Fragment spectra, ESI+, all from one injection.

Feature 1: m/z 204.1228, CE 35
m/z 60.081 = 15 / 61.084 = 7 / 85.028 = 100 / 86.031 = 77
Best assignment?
Composition C9H18NO4+; not identified further. Estimated probability 1.00. RT 7.2 min.
Structure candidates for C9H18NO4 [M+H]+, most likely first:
- Acetylcarnitine, CC(=O)OC(CC(=O)O)C[N+](C)(C)C (0.30)
- none of these (0.70)

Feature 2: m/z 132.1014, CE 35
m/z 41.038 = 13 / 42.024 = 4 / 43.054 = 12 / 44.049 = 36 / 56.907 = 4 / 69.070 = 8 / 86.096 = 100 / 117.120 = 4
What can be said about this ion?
Assigned ions: 86.096 C5H12N+, 44.049 C2H6N+. Tentative: Leucine (C6H13NO2, [M+H]+), CC(C)CC(N)C(=O)O, or a close isomer. Ambiguous: Norleucine (CCCCC(N)C(=O)O) fits too. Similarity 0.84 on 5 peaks. RT 7.1 min.

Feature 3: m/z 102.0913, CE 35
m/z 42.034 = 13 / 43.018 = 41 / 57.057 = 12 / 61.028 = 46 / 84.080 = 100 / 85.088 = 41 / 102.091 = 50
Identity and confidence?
Assigned ions: 84.080 C5H10N+, 43.018 C2H3O+, 42.034 C2H4N+. Composition C5H12NO+; not identified further. Estimated probability 1.00. RT 7.2 min.

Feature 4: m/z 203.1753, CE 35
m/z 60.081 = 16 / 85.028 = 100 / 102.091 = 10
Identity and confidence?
Fragments: 85.028 C4H5O2+, 60.081 C3H10N+. Composition C10H23N2O2+; not identified further. Estimated probability 0.96. RT 7.1 min.

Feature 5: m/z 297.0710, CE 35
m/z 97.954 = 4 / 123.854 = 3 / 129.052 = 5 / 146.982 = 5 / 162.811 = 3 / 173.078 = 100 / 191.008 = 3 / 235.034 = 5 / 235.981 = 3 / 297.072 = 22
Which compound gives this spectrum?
Unknown. RT 7.2 min.

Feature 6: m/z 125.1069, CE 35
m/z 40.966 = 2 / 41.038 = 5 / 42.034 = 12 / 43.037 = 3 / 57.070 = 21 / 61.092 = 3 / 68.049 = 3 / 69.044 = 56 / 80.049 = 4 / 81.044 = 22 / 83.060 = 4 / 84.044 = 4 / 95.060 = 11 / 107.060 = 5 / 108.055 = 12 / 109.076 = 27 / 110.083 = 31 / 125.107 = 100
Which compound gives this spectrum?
Peaks explained: 109.076 C6H9N2+, 81.044 C4H5N2+, 69.044 C3H5N2+, 57.070 C4H9+. Composition C7H13N2+; not identified further. Estimated probability 1.00. RT 7.1 min.

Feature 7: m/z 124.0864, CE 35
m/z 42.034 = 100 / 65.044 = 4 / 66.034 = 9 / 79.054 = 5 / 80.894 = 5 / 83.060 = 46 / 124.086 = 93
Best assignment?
Peaks explained: 83.060 C4H7N2+, 66.034 C4H4N+, 42.034 C2H4N+. Composition C6H10N3+; not identified further. Estimated probability 0.98. RT 7.1 min.

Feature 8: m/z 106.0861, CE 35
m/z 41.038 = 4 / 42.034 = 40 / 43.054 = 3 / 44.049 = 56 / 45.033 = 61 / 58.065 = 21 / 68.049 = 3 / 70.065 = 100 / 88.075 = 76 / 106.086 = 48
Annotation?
Assigned ions: 88.075 C4H10NO+, 70.065 C4H8N+, 45.033 C2H5O+, 44.049 C2H6N+, 42.034 C2H4N+, 41.038 C3H5+. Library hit: Diethanolamine; C4H11NO2; [M+H]+; OCCNCCO. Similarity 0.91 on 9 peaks. RT 7.2 min.

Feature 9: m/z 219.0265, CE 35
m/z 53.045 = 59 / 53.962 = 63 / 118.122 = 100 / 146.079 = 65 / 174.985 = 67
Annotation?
No annotation. RT 7.2 min.

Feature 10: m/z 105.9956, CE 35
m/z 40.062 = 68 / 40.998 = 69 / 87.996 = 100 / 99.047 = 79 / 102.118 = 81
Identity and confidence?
Unknown. RT 7.3 min.

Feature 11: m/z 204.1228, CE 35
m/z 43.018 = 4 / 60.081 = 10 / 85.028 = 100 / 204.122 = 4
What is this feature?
Fragment formulas: 85.028 C4H5O2+, 60.081 C3H10N+, 43.018 C2H3O+. Composition C9H18NO4+; not identified further. Likely class: Carboxylic acids and derivatives. Estimated probability 1.00. RT 7.3 min.

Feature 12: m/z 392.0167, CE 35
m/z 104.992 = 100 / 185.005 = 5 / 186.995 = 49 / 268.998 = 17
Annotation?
Not annotated. RT 7.4 min.

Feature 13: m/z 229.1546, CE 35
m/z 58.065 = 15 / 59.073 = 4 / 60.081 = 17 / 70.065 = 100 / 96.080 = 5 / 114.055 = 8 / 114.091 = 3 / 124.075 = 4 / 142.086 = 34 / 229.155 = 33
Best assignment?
Fragments: 142.086 C7H12NO2+, 70.065 C4H8N+, 60.081 C3H10N+, 58.065 C3H8N+. Composition C11H21N2O3+; not identified further. Likely class: Carboxylic acids and derivatives. Estimated probability 0.99. RT 7.2 min.
Structure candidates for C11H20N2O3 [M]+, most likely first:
- Tmap, CC(C(=O)N1CCCC1C(=O)[O-])[N+](C)(C)C (0.30)
- none of these (0.70)

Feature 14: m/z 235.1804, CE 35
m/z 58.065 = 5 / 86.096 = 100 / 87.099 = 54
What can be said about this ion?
Main product ions: 86.096 C5H12N+, 58.065 C3H8N+. Likely formula C14H22N2O ([M+H]+, ion C14H23N2O+). Estimated probability 0.99. RT 7.2 min.

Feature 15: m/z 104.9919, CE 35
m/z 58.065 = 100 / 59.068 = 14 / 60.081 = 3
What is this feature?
Unknown. RT 7.2 min.

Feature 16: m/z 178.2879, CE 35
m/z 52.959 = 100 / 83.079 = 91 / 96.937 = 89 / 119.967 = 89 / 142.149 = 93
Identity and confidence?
Unassigned. RT 7.4 min.

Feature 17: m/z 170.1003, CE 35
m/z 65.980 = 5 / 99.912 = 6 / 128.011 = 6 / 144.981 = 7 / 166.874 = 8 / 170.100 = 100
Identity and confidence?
Unassigned. RT 7.3 min.

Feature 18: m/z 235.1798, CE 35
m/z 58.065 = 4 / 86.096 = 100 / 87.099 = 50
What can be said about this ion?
Main product ions: 86.096 C5H12N+, 58.065 C3H8N+. Likely formula C14H22N2O ([M+H]+, ion C14H23N2O+). Estimated probability 0.99. RT 7.2 min.

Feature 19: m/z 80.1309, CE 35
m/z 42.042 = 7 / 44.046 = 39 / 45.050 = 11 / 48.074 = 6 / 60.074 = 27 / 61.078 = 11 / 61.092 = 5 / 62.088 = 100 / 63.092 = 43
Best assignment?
Unknown. RT 7.2 min.

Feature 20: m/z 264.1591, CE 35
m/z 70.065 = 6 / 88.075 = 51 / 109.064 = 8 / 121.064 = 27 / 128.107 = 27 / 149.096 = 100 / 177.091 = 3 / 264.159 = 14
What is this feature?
Fragments: 149.096 C10H13O+, 88.075 C4H10NO+. Composition C15H22NO3+; not identified further. Estimated probability 1.00. RT 7.2 min.

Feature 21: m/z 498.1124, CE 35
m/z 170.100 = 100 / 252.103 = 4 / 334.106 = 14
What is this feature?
No confident match or formula. RT 7.3 min.

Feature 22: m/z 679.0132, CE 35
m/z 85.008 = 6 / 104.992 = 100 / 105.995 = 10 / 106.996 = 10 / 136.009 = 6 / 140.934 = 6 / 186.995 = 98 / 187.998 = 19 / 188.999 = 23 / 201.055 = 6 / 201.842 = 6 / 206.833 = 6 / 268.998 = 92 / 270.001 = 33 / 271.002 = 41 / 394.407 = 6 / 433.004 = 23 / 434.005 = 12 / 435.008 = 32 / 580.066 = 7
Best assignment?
Unassigned. RT 7.4 min.

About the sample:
Sample origin: Homo sapiens
Acquired on: Thermo Orbitrap Fusion Lumos Tribrid
Time: day 28 after CAR T infusion
Material: bone marrow serum
Method: HILIC positive
Treatment: CD19 CAR T cell therapy
Clinical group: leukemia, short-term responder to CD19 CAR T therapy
Sample metadata: sample source: Bone marrow serum
Project: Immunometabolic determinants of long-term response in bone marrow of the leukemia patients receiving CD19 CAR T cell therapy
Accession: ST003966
